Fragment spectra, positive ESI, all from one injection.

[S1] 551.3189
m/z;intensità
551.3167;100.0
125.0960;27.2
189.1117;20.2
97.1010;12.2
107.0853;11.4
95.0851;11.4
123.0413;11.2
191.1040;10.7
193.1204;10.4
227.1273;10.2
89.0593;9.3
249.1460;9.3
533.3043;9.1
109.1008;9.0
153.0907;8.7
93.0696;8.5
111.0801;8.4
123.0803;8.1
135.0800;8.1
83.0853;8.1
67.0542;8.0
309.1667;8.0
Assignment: Ion formula C28H48NaO9+; adduct and structure open. This ion alone may not settle the call. tR 5.6 min.
Fragment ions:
- 67.0542: C5H7+
- 83.0853: C6H11+
- 89.0593: C4H9O2+
- 93.0696: C7H9+
- 95.0851: C7H11+
- 97.1010: C7H13+
- 107.0853: C8H11+
- 109.1008: C8H13+
- 111.0801: C7H11O+
- 123.0413: C5H8NaO2+
- 123.0803: C8H11O+
- 125.0960: C8H13O+
- 135.0800: C9H11O+
- 153.0907: C9H13O2+
- 189.1117: C9H17O4+
- 191.1040: C10H16NaO2+
- 193.1204: C10H18NaO2+
- 227.1273: C12H19O4+
- 249.1460: C13H22NaO3+
- 309.1667: C15H26NaO5+
- 551.3167: precursor

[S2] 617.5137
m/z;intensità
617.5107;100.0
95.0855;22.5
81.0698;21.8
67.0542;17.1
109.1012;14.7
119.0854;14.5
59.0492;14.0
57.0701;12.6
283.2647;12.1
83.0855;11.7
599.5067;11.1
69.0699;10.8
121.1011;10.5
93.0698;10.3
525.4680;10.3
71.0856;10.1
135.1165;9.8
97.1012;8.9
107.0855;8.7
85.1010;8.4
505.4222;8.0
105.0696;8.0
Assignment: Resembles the [M+H]+ spectrum of DG 36:2 (m/z 621.5453); the precursor differs by -H4. So [M+H]+ of C39H68O5. The scaffold is a hypothesis. tR 9.4 min.
Fragment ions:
- 57.0701: C4H9+
- 67.0542: C5H7+
- 69.0699: C5H9+
- 71.0856: C5H11+
- 81.0698: C6H9+
- 83.0855: C6H11+
- 85.1010: C6H13+
- 93.0698: C7H9+
- 95.0855: C7H11+
- 97.1012: C7H13+
- 105.0696: C8H9+
- 107.0855: C8H11+
- 109.1012: C8H13+
- 119.0854: C9H11+
- 121.1011: C9H13+
- 135.1165: C10H15+
- 617.5107: precursor

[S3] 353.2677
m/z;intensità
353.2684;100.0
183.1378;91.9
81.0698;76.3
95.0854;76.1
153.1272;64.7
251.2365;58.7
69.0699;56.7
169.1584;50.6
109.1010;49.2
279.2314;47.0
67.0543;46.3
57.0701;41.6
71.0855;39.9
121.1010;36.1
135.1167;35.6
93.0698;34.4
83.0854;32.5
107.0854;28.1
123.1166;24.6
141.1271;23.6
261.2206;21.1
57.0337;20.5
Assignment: Ion formula C21H37O4+; adduct and structure open. tR 6.6 min.
Fragment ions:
- 57.0337: C3H5O+
- 57.0701: C4H9+
- 67.0543: C5H7+
- 69.0699: C5H9+
- 71.0855: C5H11+
- 81.0698: C6H9+
- 83.0854: C6H11+
- 93.0698: C7H9+
- 95.0854: C7H11+
- 107.0854: C8H11+
- 109.1010: C8H13+
- 121.1010: C9H13+
- 123.1166: C9H15+
- 135.1167: C10H15+
- 141.1271: C9H17O+
- 153.1272: C10H17O+
- 169.1584: C11H21O+ loss of C10H16O3
- 183.1378: C11H19O2+ loss of C10H18O2
- 251.2365: C17H31O+ loss of C4H6O3
- 261.2206: C18H29O+ loss of C3H8O3
- 279.2314: C18H31O2+ loss of C3H6O2
- 353.2684: precursor

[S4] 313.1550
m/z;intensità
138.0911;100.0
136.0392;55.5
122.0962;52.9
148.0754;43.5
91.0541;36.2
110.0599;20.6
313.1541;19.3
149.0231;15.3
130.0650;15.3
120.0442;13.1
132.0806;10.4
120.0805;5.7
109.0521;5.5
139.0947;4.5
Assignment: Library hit: Hostavin VSU P; C18H20N2O3; [M+H]+; CCOc1ccccc1NC(=O)C(=O)Nc1ccccc1CC. tR 7.0 min.
Fragment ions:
- 91.0541: C7H7+ benzyl/tropylium
- 110.0599: C6H8NO+
- 120.0442: C7H6NO+ loss of C11H15NO2
- 120.0805: C8H10N+ (*Nc1ccccc1CC)
- 122.0962: C8H12N+ (*Nc1ccccc1CC)
- 130.0650: C9H8N+ loss of C9H13NO3
- 132.0806: C9H10N+ loss of C9H11NO3
- 136.0392: C7H6NO2+ loss of C11H15NO
- 138.0911: C8H12NO+ (*Nc1ccccc1OCC)
- 148.0754: C9H10NO+ (*C(=O)Nc1ccccc1CC)
- 149.0231: C8H5O3+ loss of C10H16N2
- 313.1541: precursor

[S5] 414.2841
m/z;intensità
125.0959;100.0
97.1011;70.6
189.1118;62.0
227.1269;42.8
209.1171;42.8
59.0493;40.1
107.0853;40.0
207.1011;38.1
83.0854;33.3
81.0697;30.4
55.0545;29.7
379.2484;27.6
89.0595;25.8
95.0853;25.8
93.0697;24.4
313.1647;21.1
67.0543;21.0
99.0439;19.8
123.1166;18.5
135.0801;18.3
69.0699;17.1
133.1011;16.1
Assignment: Ion C22H40NO6+, likely [M+NH4]+ of C22H36O6; structure open. tR 5.2 min.
Fragment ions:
- 55.0545: C4H7+
- 59.0493: C3H7O+
- 67.0543: C5H7+
- 69.0699: C5H9+
- 81.0697: C6H9+
- 83.0854: C6H11+
- 93.0697: C7H9+
- 95.0853: C7H11+
- 97.1011: C7H13+
- 99.0439: C5H7O2+
- 107.0853: C8H11+
- 123.1166: C9H15+
- 125.0959: C8H13O+
- 133.1011: C10H13+
- 135.0801: C9H11O+
- 189.1118: C9H17O4+
- 207.1011: C12H15O3+
- 209.1171: C12H17O3+
- 227.1269: C12H19O4+ loss of C10H21NO2
- 313.1647: C16H25O6+ loss of C6H15N
- 379.2484: C22H35O5+ loss of H2O + NH3

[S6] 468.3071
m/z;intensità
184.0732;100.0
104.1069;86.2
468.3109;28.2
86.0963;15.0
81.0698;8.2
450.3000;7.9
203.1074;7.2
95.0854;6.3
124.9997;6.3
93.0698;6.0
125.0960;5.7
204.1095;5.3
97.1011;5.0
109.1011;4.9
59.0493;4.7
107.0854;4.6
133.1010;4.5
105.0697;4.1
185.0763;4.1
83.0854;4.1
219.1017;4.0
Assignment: lysophosphatidylcholine; LPC 14:0; C22H46NO7P; [M+H]+. tR 5.9 min.
Fragment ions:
- 59.0493: C3H7O+
- 81.0698: C6H9+
- 83.0854: C6H11+
- 86.0963: C5H12N+
- 93.0698: C7H9+
- 95.0854: C7H11+
- 97.1011: C7H13+
- 104.1069: C5H14NO+
- 105.0697: C8H9+
- 107.0854: C8H11+
- 109.1011: C8H13+
- 124.9997: C2H6O4P+
- 125.0960: C8H13O+
- 133.1010: C10H13+
- 184.0732: C5H15NO4P+
- 203.1074: C13H15O2+
- 219.1017: C13H15O3+
- 468.3109: precursor

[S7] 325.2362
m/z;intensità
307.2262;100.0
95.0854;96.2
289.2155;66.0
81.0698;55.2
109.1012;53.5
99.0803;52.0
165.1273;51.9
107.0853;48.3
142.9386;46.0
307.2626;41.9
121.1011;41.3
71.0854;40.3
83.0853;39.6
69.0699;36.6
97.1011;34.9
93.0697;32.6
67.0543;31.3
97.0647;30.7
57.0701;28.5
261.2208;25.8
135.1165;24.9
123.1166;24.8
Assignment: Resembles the [M+H-H2O]+ spectrum of 8-hydroxy-8-(3-octyloxiran-2-yl)octanoic acid (CCCCCCCCC1OC1C(O)CCCCCCC(=O)O, m/z 297.2424); the precursor differs by +CO. Ion formula C19H33O4+. The scaffold is a hypothesis. tR 6.3 min.
Fragment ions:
- 57.0701: C4H9+
- 67.0543: C5H7+
- 69.0699: C5H9+
- 71.0854: C5H11+
- 81.0698: C6H9+
- 83.0853: C6H11+
- 93.0697: C7H9+
- 95.0854: C7H11+
- 97.0647: C6H9O+
- 97.1011: C7H13+
- 99.0803: C6H11O+
- 107.0853: C8H11+
- 109.1012: C8H13+
- 121.1011: C9H13+
- 123.1166: C9H15+
- 135.1165: C10H15+ loss of C9H18O4
- 165.1273: C11H17O+ loss of C8H16O3
- 261.2208: C18H29O+ loss of CH2O2 + H2O
- 289.2155: C19H29O2+ loss of 2 H2O
- 307.2262: C19H31O3+ loss of H2O

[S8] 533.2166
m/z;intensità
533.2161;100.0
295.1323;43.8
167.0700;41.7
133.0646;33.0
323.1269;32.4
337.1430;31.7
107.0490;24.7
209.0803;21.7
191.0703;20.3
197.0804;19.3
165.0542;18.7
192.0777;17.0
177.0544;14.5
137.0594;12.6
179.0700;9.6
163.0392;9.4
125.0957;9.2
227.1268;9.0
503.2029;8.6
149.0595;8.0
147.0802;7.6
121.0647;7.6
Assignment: Formula only (level 4): ion C31H33O8+; adduct uncertain. tR 5.7 min.
Fragment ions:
- 107.0490: C7H7O+
- 121.0647: C8H9O+
- 125.0957: C8H13O+
- 133.0646: C9H9O+
- 137.0594: C8H9O2+
- 147.0802: C10H11O+
- 149.0595: C9H9O2+
- 163.0392: C9H7O3+
- 165.0542: C9H9O3+
- 167.0700: C9H11O3+
- 177.0544: C10H9O3+
- 179.0700: C10H11O3+
- 191.0703: C11H11O3+
- 192.0777: C11H12O3+•
- 197.0804: C10H13O4+
- 209.0803: C11H13O4+
- 227.1268: C12H19O4+
- 295.1323: C19H19O3+
- 323.1269: C20H19O4+
- 337.1430: C21H21O4+ loss of C10H12O4
- 533.2161: precursor

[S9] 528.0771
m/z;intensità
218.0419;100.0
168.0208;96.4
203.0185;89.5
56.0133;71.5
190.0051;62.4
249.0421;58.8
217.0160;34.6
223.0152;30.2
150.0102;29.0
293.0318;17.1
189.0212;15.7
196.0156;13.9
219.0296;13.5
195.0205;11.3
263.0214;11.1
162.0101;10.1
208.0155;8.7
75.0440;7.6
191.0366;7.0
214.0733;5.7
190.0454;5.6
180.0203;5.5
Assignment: Level 2: Indoxacarb | C22H17ClF3N3O7 | [M+H]+ | COC(=O)N(C(=O)N1COC2(C(=O)OC)Cc3cc(Cl)ccc3C2=N1)c1ccc(OC(F)(F)F)cc1. tR 6.9 min.
Fragment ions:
- 56.0133: C2H2NO+
- 75.0440: C3H7O2+
- 214.0733: C9H13ClN3O+
- 219.0296: C8H8FO6+
- 249.0421: C12H10ClN2O2+
- 263.0214: C12H8ClN2O3+

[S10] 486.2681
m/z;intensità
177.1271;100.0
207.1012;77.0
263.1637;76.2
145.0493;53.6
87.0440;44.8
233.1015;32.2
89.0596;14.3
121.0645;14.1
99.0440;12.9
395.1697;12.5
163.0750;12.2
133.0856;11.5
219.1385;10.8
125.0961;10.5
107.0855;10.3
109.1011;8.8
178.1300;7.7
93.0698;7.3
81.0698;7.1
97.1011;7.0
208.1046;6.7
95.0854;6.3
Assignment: Ion C24H40NO9+, likely [M+NH4]+ of C24H36O9; structure open. Likely class: Benzene and substituted derivatives. tR 5.5 min.
Structure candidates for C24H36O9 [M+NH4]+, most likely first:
- Cc1cc(CCC(=O)OCCOCCOCCOC(=O)CCC(=O)O)cc(C(C)(C)C)c1O (in silico) 0.17
- none of these 0.83
Fragment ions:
- 81.0698: C6H9+
- 87.0440: C4H7O2+
- 89.0596: C4H9O2+
- 93.0698: C7H9+
- 95.0854: C7H11+
- 97.1011: C7H13+
- 99.0440: C5H7O2+
- 107.0855: C8H11+
- 109.1011: C8H13+
- 121.0645: C8H9O+
- 125.0961: C8H13O+
- 133.0856: C6H13O3+
- 145.0493: C6H9O4+
- 163.0750: C10H11O2+
- 177.1271: C12H17O+
- 207.1012: C12H15O3+
- 219.1385: C14H19O2+
- 233.1015: C10H17O6+
- 263.1637: C16H23O3+

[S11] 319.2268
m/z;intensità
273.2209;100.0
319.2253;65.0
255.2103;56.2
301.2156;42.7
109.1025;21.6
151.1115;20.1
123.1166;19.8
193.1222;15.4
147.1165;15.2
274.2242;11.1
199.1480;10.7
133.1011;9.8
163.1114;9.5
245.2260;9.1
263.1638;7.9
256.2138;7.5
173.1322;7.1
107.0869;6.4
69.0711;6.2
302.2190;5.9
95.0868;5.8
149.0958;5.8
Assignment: Ion formula C20H31O3+; adduct and structure open. tR 5.3 min.
Fragment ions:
- 123.1166: C9H15+ loss of C11H16O3
- 133.1011: C10H13+ loss of C10H18O3
- 147.1165: C11H15+ loss of C9H16O3
- 149.0958: C10H13O+ loss of C10H18O2
- 151.1115: C10H15O+ loss of C10H16O2
- 163.1114: C11H15O+ loss of C9H16O2
- 173.1322: C13H17+ loss of C7H14O3
- 193.1222: C12H17O2+ loss of C8H14O
- 199.1480: C15H19+ loss of C5H12O3
- 245.2260: C18H29+ loss of C2H2O3
- 255.2103: C19H27+ loss of CH2O2 + H2O
- 263.1638: C16H23O3+ loss of C4H8
- 273.2209: C19H29O+ loss of CH2O2
- 301.2156: C20H29O2+ loss of H2O
- 319.2253: precursor

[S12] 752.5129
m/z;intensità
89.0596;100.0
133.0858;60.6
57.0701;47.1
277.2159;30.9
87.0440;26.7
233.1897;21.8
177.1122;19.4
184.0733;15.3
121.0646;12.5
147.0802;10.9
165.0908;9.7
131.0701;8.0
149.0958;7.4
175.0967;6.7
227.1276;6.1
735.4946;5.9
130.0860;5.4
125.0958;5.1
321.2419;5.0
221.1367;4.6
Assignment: Ion C38H74NO13+, likely [M+NH4]+ of C38H70O13; structure open. Likely class: Benzene and substituted derivatives. tR 6.6 min.
Structure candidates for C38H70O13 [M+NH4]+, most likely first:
- CC(C)(C)CC(C)(C)c1ccc(OCCOCCOCCOCCOCCOCCOCCOCCOCCOCCOCCOCCO)cc1 0.48
- CCCCCCCCc1ccc(OCCOCCOCCOCCOCCOCCOCCOCCOCCOCCOCCOCCO)cc1 0.09
- none of these 0.43
Fragment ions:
- 57.0701: C4H9+
- 87.0440: C4H7O2+
- 89.0596: C4H9O2+
- 121.0646: C8H9O+
- 125.0958: C8H13O+
- 131.0701: C6H11O3+
- 133.0858: C6H13O3+
- 147.0802: C10H11O+
- 149.0958: C10H13O+
- 165.0908: C10H13O2+
- 175.0967: C8H15O4+
- 177.1122: C8H17O4+
- 184.0733: C9H12O4+•
- 227.1276: C12H19O4+
- 233.1897: C16H25O+
- 277.2159: C18H29O2+
- 321.2419: C20H33O3+

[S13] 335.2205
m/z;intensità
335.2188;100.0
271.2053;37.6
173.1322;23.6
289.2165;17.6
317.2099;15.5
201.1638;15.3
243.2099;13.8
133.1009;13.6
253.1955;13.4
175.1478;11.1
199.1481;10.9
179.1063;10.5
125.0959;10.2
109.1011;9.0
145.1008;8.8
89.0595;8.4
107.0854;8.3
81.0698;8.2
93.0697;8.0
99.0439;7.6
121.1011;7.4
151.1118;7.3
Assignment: C20H30O4, [M+H]+: C1CC(C)(C(=O)O)C2CCC3(CC(C)(C=C)CC3O)C(=O)C2(C)C1 or an isomer (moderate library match). tR 5.5 min.
Fragment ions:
- 107.0854: C8H11+
- 109.1011: C8H13+
- 121.1011: C9H13+
- 125.0959: C8H13O+
- 133.1009: C10H13+
- 145.1008: C11H13+ loss of C9H18O4
- 151.1118: C10H15O+ loss of C10H16O3
- 173.1322: C13H17+ loss of C7H14O4
- 201.1638: C15H21+ loss of C5H10O4
- 243.2099: C18H27+ loss of C2H4O4
- 253.1955: C19H25+ loss of CH6O4
- 271.2053: C19H27O+ loss of CH2O2 + H2O
- 289.2165: C19H29O2+ loss of CH2O2
- 317.2099: C20H29O3+ loss of H2O
- 335.2188: precursor

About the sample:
Source given for the study: built environment
Mass spectrometer: Q Exactive
Preparation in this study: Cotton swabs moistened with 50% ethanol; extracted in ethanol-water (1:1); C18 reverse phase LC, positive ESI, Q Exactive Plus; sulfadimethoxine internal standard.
Extract: 50% ethanol
Setting: office building
Surface location: floor_addIfOfficeOrLab
Method: C18 positive ESI Q Exactive Plus
Material: vinyl surface swab
Data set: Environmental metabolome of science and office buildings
